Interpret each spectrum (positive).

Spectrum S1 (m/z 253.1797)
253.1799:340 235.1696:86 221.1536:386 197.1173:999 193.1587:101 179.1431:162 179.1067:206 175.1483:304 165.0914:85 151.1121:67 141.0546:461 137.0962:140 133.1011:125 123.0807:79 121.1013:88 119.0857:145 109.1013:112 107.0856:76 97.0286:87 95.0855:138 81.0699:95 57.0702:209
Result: Likely formula C15H24O3 ([M+H]+, ion C15H25O3+). Confidence 0.86. tR 12.1 min.
Peaks:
- 253.1799 = C15H25O3+ (precursor)
- 235.1696 = C15H23O2+
- 221.1536 = C14H21O2+
- 197.1173 = C11H17O3+
- 193.1587 = C13H21O+
- 179.1431 = C12H19O+
- 179.1067 = C11H15O2+
- 175.1483 = C13H19+
- 165.0914 = C10H13O2+
- 151.1121 = C10H15O+
- 141.0546 = C7H9O3+
- 137.0962 = C9H13O+
- 133.1011 = C10H13+
- 123.0807 = C8H11O+
- 121.1013 = C9H13+
- 119.0857 = C9H11+
- 109.1013 = C8H13+
- 107.0856 = C8H11+
- 97.0286 = C5H5O2+
- 95.0855 = C7H11+
- 81.0699 = C6H9+
- 57.0702 = C4H9+

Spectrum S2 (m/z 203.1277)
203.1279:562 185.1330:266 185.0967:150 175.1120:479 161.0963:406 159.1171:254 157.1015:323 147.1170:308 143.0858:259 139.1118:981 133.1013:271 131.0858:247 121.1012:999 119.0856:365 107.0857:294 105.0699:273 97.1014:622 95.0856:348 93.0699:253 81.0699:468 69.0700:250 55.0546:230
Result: The ion is C10H19O4+. Confidence 1.00. tR 12.0 min.
Peaks:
- 203.1279 = C10H19O4+ (precursor)
- 139.1118 = C9H15O+
- 131.0858 = C10H11+
- 121.1012 = C9H13+
- 119.0856 = C9H11+
- 107.0857 = C8H11+
- 105.0699 = C8H9+
- 97.1014 = C7H13+
- 95.0856 = C7H11+
- 93.0699 = C7H9+
- 81.0699 = C6H9+
- 69.0700 = C5H9+
- 55.0546 = C4H7+

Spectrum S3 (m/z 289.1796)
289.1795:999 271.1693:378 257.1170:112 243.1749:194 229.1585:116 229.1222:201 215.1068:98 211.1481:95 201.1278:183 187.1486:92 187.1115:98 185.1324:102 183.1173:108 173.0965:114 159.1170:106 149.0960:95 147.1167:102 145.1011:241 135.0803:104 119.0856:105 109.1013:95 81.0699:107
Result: The ion is C18H25O3+. Confidence 0.98. tR 12.0 min.
Peaks:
- 289.1795 = C18H25O3+ (precursor)
- 271.1693 = C18H23O2+
- 243.1749 = C17H23O+
- 229.1585 = C16H21O+
- 229.1222 = C15H17O2+
- 215.1068 = C14H15O2+
- 211.1481 = C16H19+
- 201.1278 = C14H17O+
- 187.1486 = C14H19+
- 187.1115 = C13H15O+
- 185.1324 = C14H17+
- 183.1173 = C14H15+
- 173.0965 = C12H13O+
- 159.1170 = C12H15+
- 149.0960 = C10H13O+
- 147.1167 = C11H15+
- 145.1011 = C11H13+
- 135.0803 = C9H11O+
- 119.0856 = C9H11+
- 109.1013 = C8H13+
- 81.0699 = C6H9+

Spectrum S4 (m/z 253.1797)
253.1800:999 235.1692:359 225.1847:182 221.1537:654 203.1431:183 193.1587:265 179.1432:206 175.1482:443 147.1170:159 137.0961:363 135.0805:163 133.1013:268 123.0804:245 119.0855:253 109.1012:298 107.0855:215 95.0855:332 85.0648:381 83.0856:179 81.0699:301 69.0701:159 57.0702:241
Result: The ion is C15H25O3+. Confidence 1.00. tR 12.0 min.
Peaks:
- 253.1800 = C15H25O3+ (precursor)
- 235.1692 = C15H23O2+
- 225.1847 = C14H25O2+
- 221.1537 = C14H21O2+
- 203.1431 = C14H19O+
- 193.1587 = C13H21O+
- 179.1432 = C12H19O+
- 175.1482 = C13H19+
- 147.1170 = C11H15+
- 137.0961 = C9H13O+
- 135.0805 = C9H11O+
- 133.1013 = C10H13+
- 123.0804 = C8H11O+
- 119.0855 = C9H11+
- 109.1012 = C8H13+
- 107.0855 = C8H11+
- 95.0855 = C7H11+
- 85.0648 = C5H9O+
- 83.0856 = C6H11+
- 81.0699 = C6H9+
- 69.0701 = C5H9+
- 57.0702 = C4H9+

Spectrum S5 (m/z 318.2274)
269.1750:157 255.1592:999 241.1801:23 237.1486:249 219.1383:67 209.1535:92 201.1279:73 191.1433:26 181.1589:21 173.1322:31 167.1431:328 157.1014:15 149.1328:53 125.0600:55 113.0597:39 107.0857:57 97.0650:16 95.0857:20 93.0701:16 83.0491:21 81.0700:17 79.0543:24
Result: The ion is C16H32NO5+. Confidence 1.00. tR 11.9 min.
Peaks:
- 269.1750 = C15H25O4+
- 255.1592 = C14H23O4+
- 237.1486 = C14H21O3+
- 219.1383 = C14H19O2+
- 209.1535 = C13H21O2+
- 201.1279 = C14H17O+
- 167.1431 = C11H19O+
- 149.1328 = C11H17+
- 125.0600 = C7H9O2+
- 107.0857 = C8H11+

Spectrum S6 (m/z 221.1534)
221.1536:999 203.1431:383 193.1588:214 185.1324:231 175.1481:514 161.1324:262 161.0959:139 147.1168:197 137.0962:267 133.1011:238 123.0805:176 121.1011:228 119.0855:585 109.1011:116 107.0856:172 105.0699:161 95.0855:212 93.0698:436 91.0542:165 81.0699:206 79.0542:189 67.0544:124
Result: The ion is C14H21O2+. Confidence 1.00. tR 12.1 min.
Peaks:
- 221.1536 = C14H21O2+ (precursor)
- 203.1431 = C14H19O+
- 193.1588 = C13H21O+
- 185.1324 = C14H17+
- 175.1481 = C13H19+
- 161.1324 = C12H17+
- 161.0959 = C11H13O+
- 147.1168 = C11H15+
- 137.0962 = C9H13O+
- 133.1011 = C10H13+
- 123.0805 = C8H11O+
- 121.1011 = C9H13+
- 119.0855 = C9H11+
- 109.1011 = C8H13+
- 107.0856 = C8H11+
- 105.0699 = C8H9+
- 95.0855 = C7H11+
- 93.0698 = C7H9+
- 91.0542 = C7H7+
- 81.0699 = C6H9+
- 79.0542 = C6H7+
- 67.0544 = C5H7+

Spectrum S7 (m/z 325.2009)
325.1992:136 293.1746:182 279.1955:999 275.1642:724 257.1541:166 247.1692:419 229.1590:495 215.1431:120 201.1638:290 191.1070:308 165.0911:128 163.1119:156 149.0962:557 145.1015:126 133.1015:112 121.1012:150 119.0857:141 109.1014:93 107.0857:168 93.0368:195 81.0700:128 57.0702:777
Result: The ion is C18H29O5+. Confidence 1.00. tR 12.1 min.
Peaks:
- 325.1992 = C18H29O5+ (precursor)
- 293.1746 = C17H25O4+
- 279.1955 = C17H27O3+
- 275.1642 = C17H23O3+
- 257.1541 = C17H21O2+
- 247.1692 = C16H23O2+
- 229.1590 = C16H21O+
- 215.1431 = C15H19O+
- 201.1638 = C15H21+
- 191.1070 = C12H15O2+
- 165.0911 = C10H13O2+
- 163.1119 = C11H15O+
- 149.0962 = C10H13O+
- 145.1015 = C11H13+
- 133.1015 = C10H13+
- 121.1012 = C9H13+
- 119.0857 = C9H11+
- 109.1014 = C8H13+
- 107.0857 = C8H11+
- 81.0700 = C6H9+
- 57.0702 = C4H9+

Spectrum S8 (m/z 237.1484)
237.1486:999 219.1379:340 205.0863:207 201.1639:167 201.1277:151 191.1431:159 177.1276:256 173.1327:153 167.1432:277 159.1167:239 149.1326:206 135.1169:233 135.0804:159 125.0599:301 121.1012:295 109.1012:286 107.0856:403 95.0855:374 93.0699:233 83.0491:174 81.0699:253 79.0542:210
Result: The ion is C14H21O3+. May be an in-source fragment. Confidence 1.00. tR 11.9 min.
Peaks:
- 237.1486 = C14H21O3+ (precursor)
- 219.1379 = C14H19O2+
- 201.1277 = C14H17O+
- 191.1431 = C13H19O+
- 177.1276 = C12H17O+
- 173.1327 = C13H17+
- 167.1432 = C11H19O+
- 159.1167 = C12H15+
- 149.1326 = C11H17+
- 135.1169 = C10H15+
- 135.0804 = C9H11O+
- 125.0599 = C7H9O2+
- 121.1012 = C9H13+
- 109.1012 = C8H13+
- 107.0856 = C8H11+
- 95.0855 = C7H11+
- 93.0699 = C7H9+
- 83.0491 = C5H7O+
- 81.0699 = C6H9+
- 79.0542 = C6H7+

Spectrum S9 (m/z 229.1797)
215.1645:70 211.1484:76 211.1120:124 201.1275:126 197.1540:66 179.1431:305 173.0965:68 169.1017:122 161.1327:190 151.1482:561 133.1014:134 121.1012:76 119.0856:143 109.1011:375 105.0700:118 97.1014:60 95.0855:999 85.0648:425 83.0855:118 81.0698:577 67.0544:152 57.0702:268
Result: Likely formula C13H24O3 ([M+H]+, ion C13H25O3+). Confidence 0.94. tR 12.2 min.
Peaks:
- 215.1645 = C12H23O3+
- 197.1540 = C12H21O2+
- 179.1431 = C12H19O+
- 161.1327 = C12H17+
- 151.1482 = C11H19+
- 133.1014 = C10H13+
- 121.1012 = C9H13+
- 119.0856 = C9H11+
- 109.1011 = C8H13+
- 105.0700 = C8H9+
- 97.1014 = C7H13+
- 95.0855 = C7H11+
- 85.0648 = C5H9O+
- 83.0855 = C6H11+
- 81.0698 = C6H9+
- 67.0544 = C5H7+
- 57.0702 = C4H9+

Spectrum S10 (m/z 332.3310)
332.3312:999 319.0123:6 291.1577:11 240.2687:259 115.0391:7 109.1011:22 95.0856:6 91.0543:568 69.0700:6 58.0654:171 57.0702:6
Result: The ion is C23H42N+. Likely class: Benzene and substituted derivatives. Confidence 1.00. tR 11.9 min.
Peaks:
- 332.3312 = C23H42N+ (precursor)
- 240.2687 = C16H34N+
- 91.0543 = C7H7+
- 58.0654 = C3H8N+

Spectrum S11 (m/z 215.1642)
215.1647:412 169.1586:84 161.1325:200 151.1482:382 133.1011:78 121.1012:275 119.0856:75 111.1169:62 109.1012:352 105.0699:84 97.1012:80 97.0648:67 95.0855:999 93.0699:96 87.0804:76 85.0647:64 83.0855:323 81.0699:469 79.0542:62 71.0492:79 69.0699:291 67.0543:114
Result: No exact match. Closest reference: Dodecanedioic acid, O=C(O)CCCCCCCCCCC(=O)O ([M+H-H2O]+ 213.1485), shifted by +2.0157 (+H2). Ion formula C12H23O3+. Suggests two more hydrogens (a reduced form). The formula is firmer than the structure. tR 12.0 min.
Peaks:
- 215.1647 = C12H23O3+ (precursor)
- 169.1586 = C11H21O+
- 161.1325 = C12H17+
- 151.1482 = C11H19+
- 133.1011 = C10H13+
- 121.1012 = C9H13+
- 119.0856 = C9H11+
- 111.1169 = C8H15+
- 109.1012 = C8H13+
- 105.0699 = C8H9+
- 97.1012 = C7H13+
- 97.0648 = C6H9O+
- 95.0855 = C7H11+
- 93.0699 = C7H9+
- 87.0804 = C5H11O+
- 85.0647 = C5H9O+
- 83.0855 = C6H11+
- 81.0699 = C6H9+
- 79.0542 = C6H7+
- 71.0492 = C4H7O+
- 69.0699 = C5H9+
- 67.0543 = C5H7+

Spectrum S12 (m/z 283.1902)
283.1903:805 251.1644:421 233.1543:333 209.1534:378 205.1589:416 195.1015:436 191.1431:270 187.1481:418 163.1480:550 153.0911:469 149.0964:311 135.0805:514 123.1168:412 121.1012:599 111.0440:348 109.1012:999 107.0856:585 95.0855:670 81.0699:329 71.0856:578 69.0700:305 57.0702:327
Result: The ion is C16H27O4+. Confidence 1.00. tR 12.2 min.
Peaks:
- 283.1903 = C16H27O4+ (precursor)
- 251.1644 = C15H23O3+
- 233.1543 = C15H21O2+
- 209.1534 = C13H21O2+
- 205.1589 = C14H21O+
- 195.1015 = C11H15O3+
- 191.1431 = C13H19O+
- 187.1481 = C14H19+
- 163.1480 = C12H19+
- 153.0911 = C9H13O2+
- 149.0964 = C10H13O+
- 135.0805 = C9H11O+
- 123.1168 = C9H15+
- 121.1012 = C9H13+
- 111.0440 = C6H7O2+
- 109.1012 = C8H13+
- 107.0856 = C8H11+
- 95.0855 = C7H11+
- 81.0699 = C6H9+
- 71.0856 = C5H11+
- 69.0700 = C5H9+
- 57.0702 = C4H9+

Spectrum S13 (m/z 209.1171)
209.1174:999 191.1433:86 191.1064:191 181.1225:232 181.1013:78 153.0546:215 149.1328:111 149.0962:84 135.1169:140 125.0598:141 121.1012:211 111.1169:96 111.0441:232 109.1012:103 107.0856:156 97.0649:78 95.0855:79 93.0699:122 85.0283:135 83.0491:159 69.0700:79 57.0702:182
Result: The ion is C12H17O3+. Confidence 1.00. tR 12.2 min.
Peaks:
- 209.1174 = C12H17O3+ (precursor)
- 191.1064 = C12H15O2+
- 181.1225 = C11H17O2+
- 153.0546 = C8H9O3+
- 149.0962 = C10H13O+
- 135.1169 = C10H15+
- 125.0598 = C7H9O2+
- 121.1012 = C9H13+
- 111.1169 = C8H15+
- 111.0441 = C6H7O2+
- 109.1012 = C8H13+
- 107.0856 = C8H11+
- 97.0649 = C6H9O+
- 95.0855 = C7H11+
- 93.0699 = C7H9+
- 85.0283 = C4H5O2+
- 83.0491 = C5H7O+
- 69.0700 = C5H9+
- 57.0702 = C4H9+

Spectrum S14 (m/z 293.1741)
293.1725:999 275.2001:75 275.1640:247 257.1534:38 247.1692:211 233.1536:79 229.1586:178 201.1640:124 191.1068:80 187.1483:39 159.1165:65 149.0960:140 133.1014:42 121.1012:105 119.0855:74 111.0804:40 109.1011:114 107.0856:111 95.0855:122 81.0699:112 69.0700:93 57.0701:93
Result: Unknown. tR 12.1 min.

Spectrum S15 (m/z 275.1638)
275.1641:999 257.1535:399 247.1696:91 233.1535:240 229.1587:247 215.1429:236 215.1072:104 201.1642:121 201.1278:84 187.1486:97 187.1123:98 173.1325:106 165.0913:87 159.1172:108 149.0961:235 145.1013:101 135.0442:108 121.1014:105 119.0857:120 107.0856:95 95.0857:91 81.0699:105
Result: The ion is C17H23O3+. Confidence 1.00. tR 12.0 min.
Peaks:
- 275.1641 = C17H23O3+ (precursor)
- 257.1535 = C17H21O2+
- 247.1696 = C16H23O2+
- 233.1535 = C15H21O2+
- 229.1587 = C16H21O+
- 215.1429 = C15H19O+
- 215.1072 = C14H15O2+
- 201.1642 = C15H21+
- 201.1278 = C14H17O+
- 187.1486 = C14H19+
- 187.1123 = C13H15O+
- 173.1325 = C13H17+
- 165.0913 = C10H13O2+
- 159.1172 = C12H15+
- 149.0961 = C10H13O+
- 145.1013 = C11H13+
- 135.0442 = C8H7O2+
- 121.1014 = C9H13+
- 119.0857 = C9H11+
- 107.0856 = C8H11+
- 95.0857 = C7H11+
- 81.0699 = C6H9+

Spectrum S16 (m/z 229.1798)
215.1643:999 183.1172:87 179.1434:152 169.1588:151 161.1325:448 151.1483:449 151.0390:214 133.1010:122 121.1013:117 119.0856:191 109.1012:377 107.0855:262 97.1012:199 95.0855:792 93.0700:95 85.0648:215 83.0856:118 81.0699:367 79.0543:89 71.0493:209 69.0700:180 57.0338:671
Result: Likely formula C13H24O3 ([M+H]+, ion C13H25O3+). Likely class: Fatty Acyls. Confidence 0.96. tR 12.1 min.
Peaks:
- 215.1643 = C12H23O3+
- 179.1434 = C12H19O+
- 169.1588 = C11H21O+
- 161.1325 = C12H17+
- 151.1483 = C11H19+
- 133.1010 = C10H13+
- 121.1013 = C9H13+
- 119.0856 = C9H11+
- 109.1012 = C8H13+
- 107.0855 = C8H11+
- 97.1012 = C7H13+
- 95.0855 = C7H11+
- 93.0700 = C7H9+
- 85.0648 = C5H9O+
- 83.0856 = C6H11+
- 81.0699 = C6H9+
- 79.0543 = C6H7+
- 71.0493 = C4H7O+
- 69.0700 = C5H9+
- 57.0338 = C3H5O+

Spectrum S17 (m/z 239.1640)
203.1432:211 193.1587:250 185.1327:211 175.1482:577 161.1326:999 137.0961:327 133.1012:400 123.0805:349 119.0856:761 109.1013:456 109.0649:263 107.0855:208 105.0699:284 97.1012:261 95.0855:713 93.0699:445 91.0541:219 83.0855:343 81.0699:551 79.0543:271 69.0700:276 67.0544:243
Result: The ion is C14H23O3+. Confidence 1.00. tR 12.1 min.
Peaks:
- 203.1432 = C14H19O+
- 193.1587 = C13H21O+
- 185.1327 = C14H17+
- 175.1482 = C13H19+
- 161.1326 = C12H17+
- 137.0961 = C9H13O+
- 133.1012 = C10H13+
- 123.0805 = C8H11O+
- 119.0856 = C9H11+
- 109.1013 = C8H13+
- 109.0649 = C7H9O+
- 107.0855 = C8H11+
- 105.0699 = C8H9+
- 97.1012 = C7H13+
- 95.0855 = C7H11+
- 93.0699 = C7H9+
- 91.0541 = C7H7+
- 83.0855 = C6H11+
- 81.0699 = C6H9+
- 79.0543 = C6H7+
- 69.0700 = C5H9+
- 67.0544 = C5H7+

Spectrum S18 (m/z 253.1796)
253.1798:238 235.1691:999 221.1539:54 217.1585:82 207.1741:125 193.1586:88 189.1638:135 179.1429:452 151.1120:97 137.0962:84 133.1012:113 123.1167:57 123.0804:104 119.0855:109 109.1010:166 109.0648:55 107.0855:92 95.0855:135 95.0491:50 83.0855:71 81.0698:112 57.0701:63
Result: The ion is C15H25O3+. Confidence 1.00. tR 12.2 min.
Peaks:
- 253.1798 = C15H25O3+ (precursor)
- 235.1691 = C15H23O2+
- 221.1539 = C14H21O2+
- 217.1585 = C15H21O+
- 207.1741 = C14H23O+
- 193.1586 = C13H21O+
- 189.1638 = C14H21+
- 179.1429 = C12H19O+
- 151.1120 = C10H15O+
- 137.0962 = C9H13O+
- 133.1012 = C10H13+
- 123.1167 = C9H15+
- 123.0804 = C8H11O+
- 119.0855 = C9H11+
- 109.1010 = C8H13+
- 109.0648 = C7H9O+
- 107.0855 = C8H11+
- 95.0855 = C7H11+
- 95.0491 = C6H7O+
- 83.0855 = C6H11+
- 81.0698 = C6H9+
- 57.0701 = C4H9+

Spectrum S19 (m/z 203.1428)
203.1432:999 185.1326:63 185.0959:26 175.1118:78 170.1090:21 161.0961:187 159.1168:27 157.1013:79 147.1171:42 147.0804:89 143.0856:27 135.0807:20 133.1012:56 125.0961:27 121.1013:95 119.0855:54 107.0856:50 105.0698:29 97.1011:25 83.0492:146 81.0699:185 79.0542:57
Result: The ion is C14H19O+. Confidence 1.00. tR 12.2 min.
Peaks:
- 203.1432 = C14H19O+ (precursor)
- 185.1326 = C14H17+
- 175.1118 = C12H15O+
- 170.1090 = C13H14+•
- 161.0961 = C11H13O+
- 159.1168 = C12H15+
- 157.1013 = C12H13+
- 147.1171 = C11H15+
- 147.0804 = C10H11O+
- 143.0856 = C11H11+
- 135.0807 = C9H11O+
- 133.1012 = C10H13+
- 125.0961 = C8H13O+
- 121.1013 = C9H13+
- 119.0855 = C9H11+
- 107.0856 = C8H11+
- 105.0698 = C8H9+
- 97.1011 = C7H13+
- 83.0492 = C5H7O+
- 81.0699 = C6H9+
- 79.0542 = C6H7+

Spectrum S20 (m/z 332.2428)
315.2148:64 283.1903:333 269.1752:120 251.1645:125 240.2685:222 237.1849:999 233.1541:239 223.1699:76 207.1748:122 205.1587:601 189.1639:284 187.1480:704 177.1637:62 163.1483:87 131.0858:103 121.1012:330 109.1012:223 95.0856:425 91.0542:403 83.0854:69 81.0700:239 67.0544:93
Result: The ion is C17H34NO5+. Confidence 1.00. tR 12.2 min.
Peaks:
- 283.1903 = C16H27O4+
- 269.1752 = C15H25O4+
- 251.1645 = C15H23O3+
- 237.1849 = C15H25O2+
- 233.1541 = C15H21O2+
- 223.1699 = C14H23O2+
- 207.1748 = C14H23O+
- 205.1587 = C14H21O+
- 189.1639 = C14H21+
- 187.1480 = C14H19+
- 177.1637 = C13H21+
- 163.1483 = C12H19+
- 131.0858 = C10H11+
- 121.1012 = C9H13+
- 109.1012 = C8H13+
- 95.0856 = C7H11+
- 91.0542 = C7H7+
- 83.0854 = C6H11+
- 81.0700 = C6H9+
- 67.0544 = C5H7+

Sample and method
Listed for the study as a whole: Synechococcus, environmental samples
Instrument: Q Exactive
Preparation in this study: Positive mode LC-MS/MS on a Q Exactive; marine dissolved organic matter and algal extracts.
Method: positive mode MS/MS, Q Exactive
Project: DOM Interlab-LCMS 2021 - lab22
